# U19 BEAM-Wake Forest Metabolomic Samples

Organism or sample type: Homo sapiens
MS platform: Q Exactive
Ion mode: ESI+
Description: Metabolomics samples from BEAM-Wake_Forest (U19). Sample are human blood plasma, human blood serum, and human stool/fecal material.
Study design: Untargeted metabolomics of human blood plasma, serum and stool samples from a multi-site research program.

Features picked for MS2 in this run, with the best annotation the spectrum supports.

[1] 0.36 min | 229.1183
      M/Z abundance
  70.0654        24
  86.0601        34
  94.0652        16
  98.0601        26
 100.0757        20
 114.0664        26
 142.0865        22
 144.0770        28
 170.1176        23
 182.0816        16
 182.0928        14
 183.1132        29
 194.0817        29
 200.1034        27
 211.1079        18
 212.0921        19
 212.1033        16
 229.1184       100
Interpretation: Ion formula C10H17N2O4+; adduct and structure open.
Fragment ions: m/z 70.0654 C4H8N+ (loss of C6H9NO4) | m/z 86.0601 C4H8NO+ (loss of C6H9NO3) | m/z 94.0652 C6H8N+ (loss of C4H9NO4) | m/z 98.0601 C5H8NO+ (loss of C5H9NO3) | m/z 100.0757 C5H10NO+ (loss of C5H7NO3) | m/z 142.0865 C7H12NO2+ (loss of C3H5NO2) | m/z 170.1176 C9H16NO2+ (loss of CHNO2) | m/z 182.0816 C9H12NO3+ (loss of CH5NO) | m/z 183.1132 C9H15N2O2+ (loss of CH2O2) | m/z 194.0817 C10H12NO3+ (loss of H2O + NH3) | m/z 211.1079 C10H15N2O3+ (loss of H2O) | m/z 212.0921 C10H14NO4+ (loss of NH3) | m/z 229.1184 precursor

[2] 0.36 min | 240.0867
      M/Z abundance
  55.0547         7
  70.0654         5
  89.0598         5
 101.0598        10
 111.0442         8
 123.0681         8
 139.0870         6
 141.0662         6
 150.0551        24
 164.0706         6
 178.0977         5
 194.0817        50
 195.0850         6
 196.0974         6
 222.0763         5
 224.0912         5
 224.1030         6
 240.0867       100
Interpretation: Ion formula C11H14NO5+; adduct and structure open.
Fragment ions: m/z 55.0547 C4H7+ (loss of C7H7NO5) | m/z 70.0654 C4H8N+ (loss of C7H6O5) | m/z 89.0598 C4H9O2+ (loss of C7H5NO3) | m/z 101.0598 C5H9O2+ (loss of C6H5NO3) | m/z 111.0442 C6H7O2+ (loss of C5H7NO3) | m/z 123.0681 C7H9NO+• | m/z 150.0551 C8H8NO2+ (loss of C3H6O3) | m/z 164.0706 C9H10NO2+ (loss of C2H4O3) | m/z 194.0817 C10H12NO3+ (loss of CH2O2) | m/z 196.0974 C10H14NO3+ (loss of CO2) | m/z 222.0763 C11H12NO4+ (loss of H2O) | m/z 240.0867 precursor

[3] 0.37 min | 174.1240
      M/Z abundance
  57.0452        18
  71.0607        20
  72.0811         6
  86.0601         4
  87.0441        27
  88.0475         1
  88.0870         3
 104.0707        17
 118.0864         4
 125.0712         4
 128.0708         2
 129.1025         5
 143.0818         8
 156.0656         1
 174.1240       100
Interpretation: C7H16N3O2+; most likely C7H15N3O2 as [M+H]+. No structure assigned. Likely class: Carboxylic acids and derivatives.
Candidates for C7H15N3O2 [M+H]+, with the chance of each: CN=C(NC)NCCCC(=O)O (in silico) (0.21) | something else (0.79)
Fragment ions: m/z 57.0452 C2H5N2+ (loss of C5H11NO2) | m/z 71.0607 C3H7N2+ (loss of C4H9NO2) | m/z 72.0811 C4H10N+ (loss of C3H6N2O2) | m/z 86.0601 C4H8NO+ (loss of C3H8N2O) | m/z 87.0441 C4H7O2+ (loss of C3H9N3) | m/z 88.0870 C3H10N3+ (loss of C4H6O2) | m/z 104.0707 C4H10NO2+ (loss of C3H6N2) | m/z 118.0864 C5H12NO2+ (loss of C2H4N2) | m/z 125.0712 C6H9N2O+ (loss of CH7NO) | m/z 128.0708 C6H10NO2+ (loss of CH6N2) | m/z 129.1025 C6H13N2O+ (loss of CH3NO) | m/z 143.0818 C6H11N2O2+ (loss of CH5N) | m/z 174.1240 precursor

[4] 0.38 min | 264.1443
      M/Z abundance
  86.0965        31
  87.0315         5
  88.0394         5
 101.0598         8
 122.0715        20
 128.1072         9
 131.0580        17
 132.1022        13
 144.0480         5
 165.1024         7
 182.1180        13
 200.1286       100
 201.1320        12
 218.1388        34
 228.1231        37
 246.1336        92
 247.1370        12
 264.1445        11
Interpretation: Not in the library, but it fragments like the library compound (CC(C)(C)C(N)C(=O)OCC(=O)C(O)C(O)C(O)CO) offset by -30.0106 = -CH2O. Ion C11H22NO6+, neutral C11H21NO6. Treat the relationship as a lead only.
Fragment ions: m/z 86.0965 C5H12N+ (loss of C6H10O6) | m/z 128.1072 C7H14NO+ (loss of C4H8O5) | m/z 132.1022 C6H14NO2+ (loss of C5H8O4) | m/z 182.1180 C10H16NO2+ (loss of CH6O4) | m/z 200.1286 C10H18NO3+ (loss of CH2O2 + H2O) | m/z 218.1388 C10H20NO4+ (loss of CH2O2) | m/z 228.1231 C11H18NO4+ (loss of 2 H2O) | m/z 246.1336 C11H20NO5+ (loss of H2O) | m/z 264.1445 precursor

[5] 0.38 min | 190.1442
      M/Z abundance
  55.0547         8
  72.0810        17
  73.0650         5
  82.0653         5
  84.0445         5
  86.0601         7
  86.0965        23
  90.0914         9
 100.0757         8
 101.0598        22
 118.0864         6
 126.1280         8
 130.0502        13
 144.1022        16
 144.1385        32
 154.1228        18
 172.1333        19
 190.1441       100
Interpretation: C9H20NO3+; most likely C9H19NO3 as [M+H]+. No structure assigned.
Fragment ions: m/z 55.0547 C4H7+ (loss of C5H13NO3) | m/z 72.0810 C4H10N+ (loss of C5H10O3) | m/z 73.0650 C4H9O+ (loss of C5H11NO2) | m/z 82.0653 C5H8N+ (loss of C4H12O3) | m/z 84.0445 C4H6NO+ (loss of C5H14O2) | m/z 86.0601 C4H8NO+ (loss of C5H12O2) | m/z 86.0965 C5H12N+ (loss of C4H8O3) | m/z 90.0914 C4H12NO+ (loss of C5H8O2) | m/z 100.0757 C5H10NO+ (loss of C4H10O2) | m/z 101.0598 C5H9O2+ (loss of C4H11NO) | m/z 118.0864 C5H12NO2+ (loss of C4H8O) | m/z 126.1280 C8H16N+ (loss of CH2O2 + H2O) | m/z 144.1022 C7H14NO2+ (loss of C2H6O) | m/z 144.1385 C8H18NO+ (loss of CH2O2) | m/z 154.1228 C9H16NO+ (loss of 2 H2O) | m/z 172.1333 C9H18NO2+ (loss of H2O) | m/z 190.1441 precursor

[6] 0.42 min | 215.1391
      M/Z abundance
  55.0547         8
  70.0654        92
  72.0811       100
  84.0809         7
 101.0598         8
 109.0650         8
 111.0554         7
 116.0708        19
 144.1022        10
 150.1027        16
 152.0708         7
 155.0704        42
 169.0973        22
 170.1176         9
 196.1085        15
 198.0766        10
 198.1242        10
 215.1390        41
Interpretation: C10H19N2O3+; most likely C10H18N2O3 as [M+H]+. No structure assigned. Likely class: Carboxylic acids and derivatives.
Fragment ions: m/z 55.0547 C4H7+ (loss of C6H12N2O3) | m/z 70.0654 C4H8N+ (loss of C6H11NO3) | m/z 72.0811 C4H10N+ (loss of C6H9NO3) | m/z 84.0809 C5H10N+ (loss of C5H9NO3) | m/z 101.0598 C5H9O2+ (loss of C5H10N2O) | m/z 109.0650 C7H9O+ (loss of C3H10N2O2) | m/z 111.0554 C5H7N2O+ (loss of C5H12O2) | m/z 116.0708 C5H10NO2+ (loss of C5H9NO) | m/z 144.1022 C7H14NO2+ (loss of C3H5NO) | m/z 152.0708 C8H10NO2+ (loss of C2H9NO) | m/z 155.0704 C8H11O3+ (loss of C2H8N2) | m/z 169.0973 C8H13N2O2+ (loss of C2H6O) | m/z 170.1176 C9H16NO2+ (loss of CH3NO) | m/z 215.1390 precursor

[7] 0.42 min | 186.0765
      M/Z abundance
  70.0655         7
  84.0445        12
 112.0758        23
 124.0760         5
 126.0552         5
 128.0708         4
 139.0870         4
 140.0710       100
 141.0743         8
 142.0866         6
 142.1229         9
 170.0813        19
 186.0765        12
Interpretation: Ion formula C8H12NO4+; adduct and structure open.
Candidates for C8H11NO4 [M+H]+, with the chance of each: 1-(2-oxopropanoyl)pyrrolidine-2-carboxylic acid, CC(=O)C(=O)N1CCCC1C(=O)O (0.23) | something else (0.77)
Fragment ions: m/z 70.0655 C4H8N+ (loss of C4H4O4) | m/z 84.0445 C4H6NO+ (loss of C4H6O3) | m/z 112.0758 C6H10NO+ (loss of C2H2O3) | m/z 124.0760 C7H10NO+ (loss of CH2O3) | m/z 126.0552 C6H8NO2+ (loss of C2H4O2) | m/z 128.0708 C6H10NO2+ (loss of C2H2O2) | m/z 140.0710 C7H10NO2+ (loss of CH2O2) | m/z 142.0866 C7H12NO2+ (loss of CO2) | m/z 186.0765 precursor

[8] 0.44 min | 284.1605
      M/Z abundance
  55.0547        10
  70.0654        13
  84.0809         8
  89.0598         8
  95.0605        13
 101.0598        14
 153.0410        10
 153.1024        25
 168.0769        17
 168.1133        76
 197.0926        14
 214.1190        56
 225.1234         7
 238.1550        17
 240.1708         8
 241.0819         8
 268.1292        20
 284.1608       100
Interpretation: Ion formula C13H22N3O4+; adduct and structure open. Likely class: Carboxylic acids and derivatives.
Fragment ions: m/z 55.0547 C4H7+ | m/z 70.0654 C4H8N+ | m/z 84.0809 C5H10N+ | m/z 89.0598 C4H9O2+ (loss of C9H13N3O2) | m/z 95.0605 C5H7N2+ (loss of C8H15NO4) | m/z 101.0598 C5H9O2+ (loss of C8H13N3O2) | m/z 153.1024 C8H13N2O+ (loss of C5H9NO3) | m/z 168.0769 C7H10N3O2+ (loss of C6H12O2) | m/z 168.1133 C8H14N3O+ (loss of C5H8O3) | m/z 197.0926 C9H13N2O3+ (loss of C4H9NO) | m/z 214.1190 C9H16N3O3+ (loss of C4H6O) | m/z 225.1234 C11H17N2O3+ (loss of C2H5NO) | m/z 238.1550 C12H20N3O2+ (loss of CH2O2) | m/z 240.1708 C12H22N3O2+ (loss of CO2) | m/z 268.1292 C12H18N3O4+ (loss of CH4) | m/z 284.1608 precursor

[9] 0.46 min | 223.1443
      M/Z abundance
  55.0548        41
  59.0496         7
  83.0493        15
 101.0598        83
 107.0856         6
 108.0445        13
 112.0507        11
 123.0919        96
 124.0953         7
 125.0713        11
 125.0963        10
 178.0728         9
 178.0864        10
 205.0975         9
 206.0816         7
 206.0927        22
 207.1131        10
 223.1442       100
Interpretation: Ion formula C12H19N2O2+; adduct and structure open.
Fragment ions: m/z 55.0548 C4H7+ (loss of C8H12N2O2) | m/z 59.0496 C3H7O+ (loss of C9H12N2O) | m/z 83.0493 C5H7O+ (loss of C7H12N2O) | m/z 101.0598 C5H9O2+ (loss of C7H10N2) | m/z 107.0856 C8H11+ (loss of C4H8N2O2) | m/z 108.0445 C6H6NO+ (loss of C6H13NO) | m/z 123.0919 C7H11N2+ (loss of C5H8O2) | m/z 125.0713 C6H9N2O+ (loss of C6H10O) | m/z 125.0963 C8H13O+ (loss of C4H6N2O) | m/z 178.0864 C10H12NO2+ (loss of C2H7N) | m/z 207.1131 C11H15N2O2+ (loss of CH4) | m/z 223.1442 precursor

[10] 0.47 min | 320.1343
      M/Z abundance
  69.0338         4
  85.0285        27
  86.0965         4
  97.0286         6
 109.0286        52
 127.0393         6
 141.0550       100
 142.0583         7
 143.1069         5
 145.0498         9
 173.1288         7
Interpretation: C13H22NO8+; most likely C13H18O8 as [M+NH4]+. No structure assigned. Likely class: Organooxygen compounds.
Candidates for C13H18O8 [M+NH4]+, with the chance of each: Methoxybenzenediol + O-Hex, COc1cc(O)ccc1OC1OC(CO)C(O)C(O)C1O (0.26) | COc1cc(O)cc(OC2OC(CO)C(O)C(O)C2O)c1 (0.13) | Tachioside, COc1cc(OC2OC(CO)C(O)C(O)C2O)ccc1O (0.12) | COc1ccc(O)c(OC2OC(CO)C(O)C(O)C2O)c1 (0.07) | COc1c(O)cccc1OC1OC(CO)C(O)C(O)C1O (0.06) | something else (0.36)
Fragment ions: m/z 69.0338 C4H5O+ | m/z 85.0285 C4H5O2+ | m/z 97.0286 C5H5O2+ | m/z 109.0286 C6H5O2+ | m/z 127.0393 C6H7O3+ (loss of C7H15NO5) | m/z 141.0550 C7H9O3+ (loss of C6H13NO5) | m/z 143.1069 C8H15O2+ (loss of C5H7NO6) | m/z 145.0498 C6H9O4+ (loss of C7H13NO4)

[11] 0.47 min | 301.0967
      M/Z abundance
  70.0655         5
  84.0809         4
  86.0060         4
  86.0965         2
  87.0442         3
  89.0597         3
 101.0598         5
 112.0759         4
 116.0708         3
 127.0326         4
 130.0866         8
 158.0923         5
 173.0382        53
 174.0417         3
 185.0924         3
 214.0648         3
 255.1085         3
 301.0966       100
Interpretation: Level 4: C11H16N4O4S | [M+H]+.
Fragment ions: m/z 70.0655 C4H8N+ | m/z 84.0809 C5H10N+ | m/z 86.0060 C3H4NS+ | m/z 86.0965 C5H12N+ | m/z 87.0442 C4H7O2+ | m/z 89.0597 C4H9O2+ | m/z 101.0598 C5H9O2+ | m/z 112.0759 C6H10NO+ (loss of C5H7N3O3S) | m/z 116.0708 C5H10NO2+ (loss of C6H7N3O2S) | m/z 127.0326 C5H7N2S+ (loss of C6H10N2O4) | m/z 130.0866 C6H12NO2+ (loss of C5H5N3O2S) | m/z 158.0923 C6H12N3O2+ (loss of C5H5NO2S) | m/z 173.0382 C6H9N2O2S+ (loss of C5H8N2O2) | m/z 185.0924 C8H13N2O3+ (loss of C3H4N2OS) | m/z 214.0648 C8H12N3O2S+ (loss of C3H5NO2) | m/z 255.1085 C10H15N4O4+ (loss of CH2S) | m/z 301.0966 precursor

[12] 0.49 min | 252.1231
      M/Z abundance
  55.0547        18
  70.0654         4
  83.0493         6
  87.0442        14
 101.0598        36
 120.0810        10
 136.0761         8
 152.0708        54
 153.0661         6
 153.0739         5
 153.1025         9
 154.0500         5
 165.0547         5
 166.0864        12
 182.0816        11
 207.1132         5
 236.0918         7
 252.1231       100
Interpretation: Ion formula C13H18NO4+; adduct and structure open.
Fragment ions: m/z 55.0547 C4H7+ (loss of C9H11NO4) | m/z 70.0654 C4H8N+ (loss of C9H10O4) | m/z 83.0493 C5H7O+ (loss of C8H11NO3) | m/z 87.0442 C4H7O2+ (loss of C9H11NO2) | m/z 101.0598 C5H9O2+ (loss of C8H9NO2) | m/z 120.0810 C8H10N+ (loss of C5H8O4) | m/z 136.0761 C8H10NO+ (loss of C5H8O3) | m/z 152.0708 C8H10NO2+ (loss of C5H8O2) | m/z 154.0500 C7H8NO3+ (loss of C6H10O) | m/z 165.0547 C9H9O3+ (loss of C4H9NO) | m/z 166.0864 C9H12NO2+ (loss of C4H6O2) | m/z 182.0816 C9H12NO3+ (loss of C4H6O) | m/z 236.0918 C12H14NO4+ (loss of CH4) | m/z 252.1231 precursor

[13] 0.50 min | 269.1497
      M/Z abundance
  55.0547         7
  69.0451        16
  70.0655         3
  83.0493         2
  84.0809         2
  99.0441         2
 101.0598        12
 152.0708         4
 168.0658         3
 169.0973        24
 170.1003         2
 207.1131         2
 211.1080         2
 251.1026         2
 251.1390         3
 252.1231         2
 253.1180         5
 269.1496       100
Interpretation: Ion formula probably C13H21N2O4+.
Fragment ions: m/z 55.0547 C4H7+ | m/z 69.0451 C3H5N2+ | m/z 70.0655 C4H8N+ (loss of C9H13NO4) | m/z 83.0493 C5H7O+ (loss of C8H14N2O3) | m/z 84.0809 C5H10N+ (loss of C8H11NO4) | m/z 99.0441 C5H7O2+ (loss of C8H14N2O2) | m/z 101.0598 C5H9O2+ (loss of C8H12N2O2) | m/z 152.0708 C8H10NO2+ (loss of C5H11NO2) | m/z 168.0658 C8H10NO3+ (loss of C5H11NO) | m/z 169.0973 C8H13N2O2+ (loss of C5H8O2) | m/z 207.1131 C11H15N2O2+ (loss of C2H6O2) | m/z 211.1080 C10H15N2O3+ (loss of C3H6O) | m/z 251.1390 C13H19N2O3+ (loss of H2O) | m/z 252.1231 C13H18NO4+ (loss of NH3) | m/z 253.1180 C12H17N2O4+ (loss of CH4) | m/z 269.1496 precursor

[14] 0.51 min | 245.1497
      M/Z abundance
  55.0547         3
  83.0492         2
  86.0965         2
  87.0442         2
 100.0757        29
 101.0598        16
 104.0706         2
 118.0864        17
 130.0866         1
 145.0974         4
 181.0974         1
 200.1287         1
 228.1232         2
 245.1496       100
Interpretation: Ion formula C11H21N2O4+; adduct and structure open.
Fragment ions: m/z 55.0547 C4H7+ (loss of C7H14N2O4) | m/z 83.0492 C5H7O+ (loss of C6H14N2O3) | m/z 86.0965 C5H12N+ (loss of C6H9NO4) | m/z 87.0442 C4H7O2+ (loss of C7H14N2O2) | m/z 100.0757 C5H10NO+ (loss of C6H11NO3) | m/z 101.0598 C5H9O2+ (loss of C6H12N2O2) | m/z 104.0706 C4H10NO2+ (loss of C7H11NO2) | m/z 118.0864 C5H12NO2+ (loss of C6H9NO2) | m/z 130.0866 C6H12NO2+ (loss of C5H9NO2) | m/z 145.0974 C6H13N2O2+ (loss of C5H8O2) | m/z 181.0974 C9H13N2O2+ (loss of C2H8O2) | m/z 200.1287 C10H18NO3+ (loss of CH3NO) | m/z 228.1232 C11H18NO4+ (loss of NH3) | m/z 245.1496 precursor

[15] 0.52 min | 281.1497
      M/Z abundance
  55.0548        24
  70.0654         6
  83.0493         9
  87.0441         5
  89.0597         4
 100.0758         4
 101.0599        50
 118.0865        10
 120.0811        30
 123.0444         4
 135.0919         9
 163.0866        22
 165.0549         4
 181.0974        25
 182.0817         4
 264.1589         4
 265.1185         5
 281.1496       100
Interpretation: Ion formula probably C14H21N2O4+. Another ion of the same compound would help confirm this.
Fragment ions: m/z 55.0548 C4H7+ | m/z 70.0654 C4H8N+ | m/z 83.0493 C5H7O+ (loss of C9H14N2O3) | m/z 87.0441 C4H7O2+ (loss of C10H14N2O2) | m/z 100.0758 C5H10NO+ (loss of C9H11NO3) | m/z 101.0599 C5H9O2+ (loss of C9H12N2O2) | m/z 118.0865 C5H12NO2+ (loss of C9H9NO2) | m/z 120.0811 C8H10N+ (loss of C6H11NO4) | m/z 123.0444 C7H7O2+ (loss of C7H14N2O2) | m/z 135.0919 C8H11N2+ (loss of C6H10O4) | m/z 163.0866 C9H11N2O+ (loss of C5H10O3) | m/z 165.0549 C9H9O3+ (loss of C5H12N2O) | m/z 181.0974 C9H13N2O2+ (loss of C5H8O2) | m/z 182.0817 C9H12NO3+ (loss of C5H9NO) | m/z 265.1185 C13H17N2O4+ (loss of CH4) | m/z 281.1496 precursor

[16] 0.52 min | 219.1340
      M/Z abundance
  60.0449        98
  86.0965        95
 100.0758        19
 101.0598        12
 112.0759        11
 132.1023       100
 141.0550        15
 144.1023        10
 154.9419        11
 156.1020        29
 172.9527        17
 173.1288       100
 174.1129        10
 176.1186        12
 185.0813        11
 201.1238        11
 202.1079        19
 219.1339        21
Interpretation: C9H19N2O4+; most likely C9H18N2O4 as [M+H]+. No structure assigned. Likely class: Carboxylic acids and derivatives.
Candidates for C9H18N2O4 [M+H]+, with the chance of each: Ser-Ile, CCC(C)C(NC(=O)C(N)CO)C(=O)O (0.06) | Serylleucine, CC(C)CC(NC(=O)C(N)CO)C(=O)O (0.05) | something else (0.89)
Fragment ions: m/z 60.0449 C2H6NO+ (loss of C7H13NO3) | m/z 86.0965 C5H12N+ (loss of C4H7NO4) | m/z 100.0758 C5H10NO+ (loss of C4H9NO3) | m/z 101.0598 C5H9O2+ (loss of C4H10N2O2) | m/z 112.0759 C6H10NO+ (loss of C3H9NO3) | m/z 132.1023 C6H14NO2+ (loss of C3H5NO2) | m/z 141.0550 C7H9O3+ (loss of C2H10N2O) | m/z 144.1023 C7H14NO2+ (loss of C2H5NO2) | m/z 156.1020 C8H14NO2+ (loss of CH5NO2) | m/z 173.1288 C8H17N2O2+ (loss of CH2O2) | m/z 174.1129 C8H16NO3+ (loss of CH3NO) | m/z 201.1238 C9H17N2O3+ (loss of H2O) | m/z 202.1079 C9H16NO4+ (loss of NH3) | m/z 219.1339 precursor

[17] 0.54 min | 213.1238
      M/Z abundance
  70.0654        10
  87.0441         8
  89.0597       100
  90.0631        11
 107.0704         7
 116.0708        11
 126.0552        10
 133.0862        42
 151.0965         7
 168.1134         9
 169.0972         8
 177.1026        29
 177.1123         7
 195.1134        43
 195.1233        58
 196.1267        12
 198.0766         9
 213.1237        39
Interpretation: C10H17N2O3+; most likely C10H16N2O3 as [M+H]+. No structure assigned.
Candidates for C10H16N2O3 [M+H]+, with the chance of each: OCCc1cnc(CCO)c(CCO)n1 (in silico) (0.13) | something else (0.87)
Fragment ions: m/z 70.0654 C4H8N+ (loss of C6H9NO3) | m/z 87.0441 C4H7O2+ (loss of C6H10N2O) | m/z 89.0597 C4H9O2+ (loss of C6H8N2O) | m/z 107.0704 C4H11O3+ (loss of C6H6N2) | m/z 116.0708 C5H10NO2+ (loss of C5H7NO) | m/z 126.0552 C6H8NO2+ (loss of C4H9NO) | m/z 133.0862 C6H13O3+ (loss of C4H4N2) | m/z 169.0972 C8H13N2O2+ (loss of C2H4O) | m/z 177.1026 C10H13N2O+ (loss of 2 H2O) | m/z 195.1134 C10H15N2O2+ (loss of H2O) | m/z 213.1237 precursor

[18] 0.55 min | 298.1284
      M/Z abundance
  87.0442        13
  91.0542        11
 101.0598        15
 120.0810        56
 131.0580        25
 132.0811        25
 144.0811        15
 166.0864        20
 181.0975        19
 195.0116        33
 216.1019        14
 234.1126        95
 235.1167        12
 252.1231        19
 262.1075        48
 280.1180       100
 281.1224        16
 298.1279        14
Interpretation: C14H20NO6+; most likely C14H19NO6 as [M+H]+. No structure assigned. Likely class: Carboxylic acids and derivatives.
Candidates for C14H19NO6 [M+H]+, with the chance of each: O=C(O)C(Cc1ccccc1)NCC1(O)OCC(O)C1O (0.24) | O=C(O)C(Cc1ccccc1)NCC(=O)C(O)C(O)CO (0.19) | something else (0.57)
Fragment ions: m/z 87.0442 C4H7O2+ | m/z 91.0542 C7H7+ | m/z 101.0598 C5H9O2+ (loss of C9H11NO4) | m/z 120.0810 C8H10N+ (loss of C6H10O6) | m/z 132.0811 C9H10N+ (loss of C5H10O6) | m/z 144.0811 C10H10N+ (loss of C4H10O6) | m/z 166.0864 C9H12NO2+ (loss of C5H8O4) | m/z 216.1019 C13H14NO2+ (loss of CH6O4) | m/z 234.1126 C13H16NO3+ (loss of CH2O2 + H2O) | m/z 252.1231 C13H18NO4+ (loss of CH2O2) | m/z 262.1075 C14H16NO4+ (loss of 2 H2O) | m/z 280.1180 C14H18NO5+ (loss of H2O) | m/z 298.1279 precursor

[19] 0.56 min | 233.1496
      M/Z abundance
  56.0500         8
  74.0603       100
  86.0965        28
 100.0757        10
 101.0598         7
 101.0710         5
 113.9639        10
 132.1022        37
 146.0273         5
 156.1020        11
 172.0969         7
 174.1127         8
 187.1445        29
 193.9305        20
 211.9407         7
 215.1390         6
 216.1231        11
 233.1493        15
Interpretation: C10H21N2O4+; most likely C10H20N2O4 as [M+H]+. No structure assigned. Likely class: Carboxylic acids and derivatives.
Candidates for C10H20N2O4 [M+H]+, with the chance of each: Thr-Ile, CCC(C)C(NC(=O)C(N)C(C)O)C(=O)O (0.07) | Threonylleucine, CC(C)CC(NC(=O)C(N)C(C)O)C(=O)O (0.06) | something else (0.87)
Fragment ions: m/z 56.0500 C3H6N+ (loss of C7H15NO4) | m/z 74.0603 C3H8NO+ (loss of C7H13NO3) | m/z 86.0965 C5H12N+ (loss of C5H9NO4) | m/z 100.0757 C5H10NO+ (loss of C5H11NO3) | m/z 101.0598 C5H9O2+ (loss of C5H12N2O2) | m/z 101.0710 C4H9N2O+ (loss of C6H12O3) | m/z 132.1022 C6H14NO2+ (loss of C4H7NO2) | m/z 156.1020 C8H14NO2+ (loss of C2H7NO2) | m/z 172.0969 C8H14NO3+ (loss of C2H7NO) | m/z 174.1127 C8H16NO3+ (loss of C2H5NO) | m/z 187.1445 C9H19N2O2+ (loss of CH2O2) | m/z 215.1390 C10H19N2O3+ (loss of H2O) | m/z 216.1231 C10H18NO4+ (loss of NH3) | m/z 233.1493 precursor

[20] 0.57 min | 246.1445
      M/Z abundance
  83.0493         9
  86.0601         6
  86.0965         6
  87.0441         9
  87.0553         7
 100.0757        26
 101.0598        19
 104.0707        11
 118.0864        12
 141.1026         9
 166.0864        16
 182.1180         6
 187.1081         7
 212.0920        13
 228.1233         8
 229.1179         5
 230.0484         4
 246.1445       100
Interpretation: C10H20N3O4+; most likely C10H19N3O4 as [M+H]+. No structure assigned. Likely class: Carboxylic acids and derivatives.
Candidates for C10H19N3O4 [M+H]+, with the chance of each: Asparaginyl-Isoleucine, CCC(C)C(NC(=O)C(N)CC(N)=O)C(=O)O (0.06) | Asn-Leu, CC(C)CC(NC(=O)C(N)CC(N)=O)C(=O)O (0.05) | something else (0.89)
Fragment ions: m/z 83.0493 C5H7O+ (loss of C5H13N3O3) | m/z 86.0601 C4H8NO+ (loss of C6H12N2O3) | m/z 86.0965 C5H12N+ (loss of C5H8N2O4) | m/z 87.0441 C4H7O2+ (loss of C6H13N3O2) | m/z 87.0553 C3H7N2O+ (loss of C7H13NO3) | m/z 100.0757 C5H10NO+ (loss of C5H10N2O3) | m/z 101.0598 C5H9O2+ (loss of C5H11N3O2) | m/z 104.0707 C4H10NO2+ (loss of C6H10N2O2) | m/z 118.0864 C5H12NO2+ (loss of C5H8N2O2) | m/z 141.1026 C7H13N2O+ (loss of C3H7NO3) | m/z 166.0864 C9H12NO2+ (loss of CH8N2O2) | m/z 187.1081 C8H15N2O3+ (loss of C2H5NO) | m/z 229.1179 C10H17N2O4+ (loss of NH3) | m/z 246.1445 precursor

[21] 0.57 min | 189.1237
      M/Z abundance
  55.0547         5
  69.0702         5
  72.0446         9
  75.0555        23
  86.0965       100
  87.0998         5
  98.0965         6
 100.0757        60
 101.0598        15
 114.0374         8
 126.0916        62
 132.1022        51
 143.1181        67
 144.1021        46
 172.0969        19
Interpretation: C8H17N2O3+; most likely C8H16N2O3 as [M+H]+. No structure assigned. Likely class: Carboxylic acids and derivatives.
Candidates for C8H16N2O3 [M+H]+, with the chance of each: Gly-Ile, CCC(C)C(NC(=O)CN)C(=O)O (0.21) | Gly-Leu, CC(C)CC(NC(=O)CN)C(=O)O (0.04) | something else (0.75)
Fragment ions: m/z 55.0547 C4H7+ (loss of C4H10N2O3) | m/z 69.0702 C5H9+ (loss of C3H8N2O3) | m/z 72.0446 C3H6NO+ (loss of C5H11NO2) | m/z 75.0555 C2H7N2O+ (loss of C6H10O2) | m/z 86.0965 C5H12N+ (loss of C3H5NO3) | m/z 98.0965 C6H12N+ (loss of C2H5NO3) | m/z 100.0757 C5H10NO+ (loss of C3H7NO2) | m/z 101.0598 C5H9O2+ (loss of C3H8N2O) | m/z 126.0916 C7H12NO+ (loss of CH5NO2) | m/z 132.1022 C6H14NO2+ (loss of C2H3NO) | m/z 143.1181 C7H15N2O+ (loss of CH2O2) | m/z 144.1021 C7H14NO2+ (loss of CH3NO) | m/z 172.0969 C8H14NO3+ (loss of NH3)

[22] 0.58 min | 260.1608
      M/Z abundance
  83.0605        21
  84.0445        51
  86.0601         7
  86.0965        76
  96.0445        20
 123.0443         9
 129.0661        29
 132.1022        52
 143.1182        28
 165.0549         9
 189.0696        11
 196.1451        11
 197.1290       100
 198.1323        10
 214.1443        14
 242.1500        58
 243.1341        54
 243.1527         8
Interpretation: C11H22N3O4+; most likely C11H21N3O4 as [M+H]+. No structure assigned. Likely class: Carboxylic acids and derivatives.
Candidates for C11H21N3O4 [M+H]+, with the chance of each: Gln-Ile, CCC(C)C(NC(=O)C(N)CCC(N)=O)C(=O)O (0.10) | Gln-Leu, CC(C)CC(NC(=O)C(N)CCC(N)=O)C(=O)O (0.06) | something else (0.84)
Fragment ions: m/z 83.0605 C4H7N2+ (loss of C7H15NO4) | m/z 84.0445 C4H6NO+ (loss of C7H16N2O3) | m/z 86.0601 C4H8NO+ (loss of C7H14N2O3) | m/z 86.0965 C5H12N+ (loss of C6H10N2O4) | m/z 96.0445 C5H6NO+ (loss of C6H16N2O3) | m/z 123.0443 C7H7O2+ (loss of C4H15N3O2) | m/z 129.0661 C5H9N2O2+ (loss of C6H13NO2) | m/z 132.1022 C6H14NO2+ (loss of C5H8N2O2) | m/z 143.1182 C7H15N2O+ (loss of C4H7NO3) | m/z 196.1451 C10H18N3O+ (loss of CH2O2 + H2O) | m/z 197.1290 C10H17N2O2+ (loss of CH5NO2) | m/z 242.1500 C11H20N3O3+ (loss of H2O) | m/z 243.1341 C11H19N2O4+ (loss of NH3)

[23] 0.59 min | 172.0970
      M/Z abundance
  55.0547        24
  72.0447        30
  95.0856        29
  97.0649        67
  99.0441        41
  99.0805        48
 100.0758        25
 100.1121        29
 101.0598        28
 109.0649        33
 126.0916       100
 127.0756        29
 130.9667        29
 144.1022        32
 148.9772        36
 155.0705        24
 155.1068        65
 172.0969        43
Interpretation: Ion formula C8H14NO3+; adduct and structure open.
Fragment ions: m/z 55.0547 C4H7+ (loss of C4H7NO3) | m/z 72.0447 C3H6NO+ (loss of C5H8O2) | m/z 95.0856 C7H11+ (loss of CH3NO3) | m/z 97.0649 C6H9O+ (loss of C2H5NO2) | m/z 99.0441 C5H7O2+ (loss of C3H7NO) | m/z 99.0805 C6H11O+ (loss of C2H3NO2) | m/z 100.0758 C5H10NO+ (loss of C3H4O2) | m/z 100.1121 C6H14N+ (loss of C2O3) | m/z 101.0598 C5H9O2+ (loss of C3H5NO) | m/z 109.0649 C7H9O+ (loss of CH5NO2) | m/z 126.0916 C7H12NO+ (loss of CH2O2) | m/z 127.0756 C7H11O2+ (loss of CH3NO) | m/z 144.1022 C7H14NO2+ (loss of CO) | m/z 155.0705 C8H11O3+ (loss of NH3) | m/z 172.0969 precursor

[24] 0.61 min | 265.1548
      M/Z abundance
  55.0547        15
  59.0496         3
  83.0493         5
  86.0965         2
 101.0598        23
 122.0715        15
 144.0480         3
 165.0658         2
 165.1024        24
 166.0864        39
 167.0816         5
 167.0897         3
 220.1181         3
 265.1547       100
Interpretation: Ion formula C14H21N2O3+; adduct and structure open.
Fragment ions: m/z 55.0547 C4H7+ | m/z 59.0496 C3H7O+ | m/z 83.0493 C5H7O+ (loss of C9H14N2O2) | m/z 86.0965 C5H12N+ (loss of C9H9NO3) | m/z 101.0598 C5H9O2+ (loss of C9H12N2O) | m/z 165.0658 C8H9N2O2+ (loss of C6H12O) | m/z 165.1024 C9H13N2O+ (loss of C5H8O2) | m/z 166.0864 C9H12NO2+ (loss of C5H9NO) | m/z 167.0816 C8H11N2O2+ (loss of C6H10O) | m/z 265.1547 precursor

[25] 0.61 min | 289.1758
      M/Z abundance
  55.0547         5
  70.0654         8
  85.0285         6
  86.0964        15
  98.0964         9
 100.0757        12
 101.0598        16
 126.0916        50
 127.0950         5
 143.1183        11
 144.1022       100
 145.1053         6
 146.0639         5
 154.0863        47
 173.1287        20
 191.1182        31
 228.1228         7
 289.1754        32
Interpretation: C13H25N2O5+; most likely C13H24N2O5 as [M+H]+. No structure assigned. Likely class: Carboxylic acids and derivatives.
Fragment ions: m/z 55.0547 C4H7+ | m/z 70.0654 C4H8N+ | m/z 85.0285 C4H5O2+ | m/z 86.0964 C5H12N+ | m/z 98.0964 C6H12N+ (loss of C7H13NO5) | m/z 100.0757 C5H10NO+ (loss of C8H15NO4) | m/z 101.0598 C5H9O2+ (loss of C8H16N2O3) | m/z 126.0916 C7H12NO+ (loss of C6H13NO4) | m/z 143.1183 C7H15N2O+ (loss of C6H10O4) | m/z 144.1022 C7H14NO2+ (loss of C6H11NO3) | m/z 154.0863 C8H12NO2+ (loss of C5H13NO3) | m/z 173.1287 C8H17N2O2+ (loss of C5H8O3) | m/z 191.1182 C11H15N2O+ (loss of C2H10O4) | m/z 228.1228 C11H18NO4+ (loss of C2H7NO) | m/z 289.1754 precursor

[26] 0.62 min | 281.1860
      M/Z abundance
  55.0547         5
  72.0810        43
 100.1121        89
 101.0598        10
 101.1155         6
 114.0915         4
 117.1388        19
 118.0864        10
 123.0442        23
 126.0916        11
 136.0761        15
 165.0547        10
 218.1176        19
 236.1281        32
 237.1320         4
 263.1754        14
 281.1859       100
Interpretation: C15H25N2O3+; most likely C15H24N2O3 as [M+H]+. No structure assigned. Likely class: Phenols.
Fragment ions: m/z 55.0547 C4H7+ | m/z 72.0810 C4H10N+ | m/z 100.1121 C6H14N+ (loss of C9H11NO3) | m/z 101.0598 C5H9O2+ (loss of C10H16N2O) | m/z 114.0915 C6H12NO+ (loss of C9H13NO2) | m/z 117.1388 C6H17N2+ (loss of C9H8O3) | m/z 118.0864 C5H12NO2+ (loss of C10H13NO) | m/z 123.0442 C7H7O2+ (loss of C8H18N2O) | m/z 126.0916 C7H12NO+ (loss of C8H13NO2) | m/z 136.0761 C8H10NO+ (loss of C7H15NO2) | m/z 165.0547 C9H9O3+ (loss of C6H16N2) | m/z 218.1176 C13H16NO2+ (loss of C2H9NO) | m/z 236.1281 C13H18NO3+ (loss of C2H7N) | m/z 263.1754 C15H23N2O2+ (loss of H2O) | m/z 281.1859 precursor

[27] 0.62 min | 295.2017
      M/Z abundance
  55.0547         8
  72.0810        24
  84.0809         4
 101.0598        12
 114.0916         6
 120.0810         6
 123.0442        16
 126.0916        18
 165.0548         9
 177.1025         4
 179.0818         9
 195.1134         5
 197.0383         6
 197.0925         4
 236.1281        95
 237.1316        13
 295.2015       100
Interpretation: Ion formula C16H27N2O3+; adduct and structure open.
Fragment ions: m/z 55.0547 C4H7+ | m/z 72.0810 C4H10N+ | m/z 84.0809 C5H10N+ | m/z 101.0598 C5H9O2+ (loss of C11H18N2O) | m/z 114.0916 C6H12NO+ (loss of C10H15NO2) | m/z 120.0810 C8H10N+ (loss of C8H17NO3) | m/z 123.0442 C7H7O2+ (loss of C9H20N2O) | m/z 126.0916 C7H12NO+ (loss of C9H15NO2) | m/z 165.0548 C9H9O3+ (loss of C7H18N2) | m/z 177.1025 C10H13N2O+ (loss of C6H14O2) | m/z 179.0818 C9H11N2O2+ (loss of C7H16O) | m/z 195.1134 C10H15N2O2+ (loss of C6H12O) | m/z 197.0925 C9H13N2O3+ (loss of C7H14) | m/z 236.1281 C13H18NO3+ (loss of C3H9N) | m/z 295.2015 precursor

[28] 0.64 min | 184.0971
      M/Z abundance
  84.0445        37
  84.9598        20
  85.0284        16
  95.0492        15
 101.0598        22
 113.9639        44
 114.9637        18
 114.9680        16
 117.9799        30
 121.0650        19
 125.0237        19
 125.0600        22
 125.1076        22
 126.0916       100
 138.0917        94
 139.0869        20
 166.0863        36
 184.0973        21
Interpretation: Ion formula C9H14NO3+; adduct and structure open.
Fragment ions: m/z 84.0445 C4H6NO+ (loss of C5H8O2) | m/z 85.0284 C4H5O2+ (loss of C5H9NO) | m/z 95.0492 C6H7O+ (loss of C3H7NO2) | m/z 101.0598 C5H9O2+ (loss of C4H5NO) | m/z 121.0650 C8H9O+ (loss of CH5NO2) | m/z 125.0237 C6H5O3+ (loss of C3H9N) | m/z 125.0600 C7H9O2+ (loss of C2H5NO) | m/z 126.0916 C7H12NO+ (loss of C2H2O2) | m/z 138.0917 C8H12NO+ (loss of CH2O2) | m/z 166.0863 C9H12NO2+ (loss of H2O) | m/z 184.0973 precursor

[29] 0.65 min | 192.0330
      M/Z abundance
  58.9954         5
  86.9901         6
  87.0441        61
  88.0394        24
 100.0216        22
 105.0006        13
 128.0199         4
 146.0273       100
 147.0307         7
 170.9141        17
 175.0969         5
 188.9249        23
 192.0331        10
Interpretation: Ion formula C6H10NO4S+; adduct and structure open. Likely class: Carboxylic acids and derivatives. May be an in-source fragment.
Fragment ions: m/z 58.9954 C2H3S+ (loss of C4H7NO4) | m/z 86.9901 C3H3OS+ (loss of C3H7NO3) | m/z 87.0441 C4H7O2+ (loss of C2H3NO2S) | m/z 88.0394 C3H6NO2+ (loss of C3H4O2S) | m/z 100.0216 C4H6NS+ (loss of C2H4O4) | m/z 105.0006 C3H5O2S+ (loss of C3H5NO2) | m/z 146.0273 C5H8NO2S+ (loss of CH2O2) | m/z 192.0331 precursor
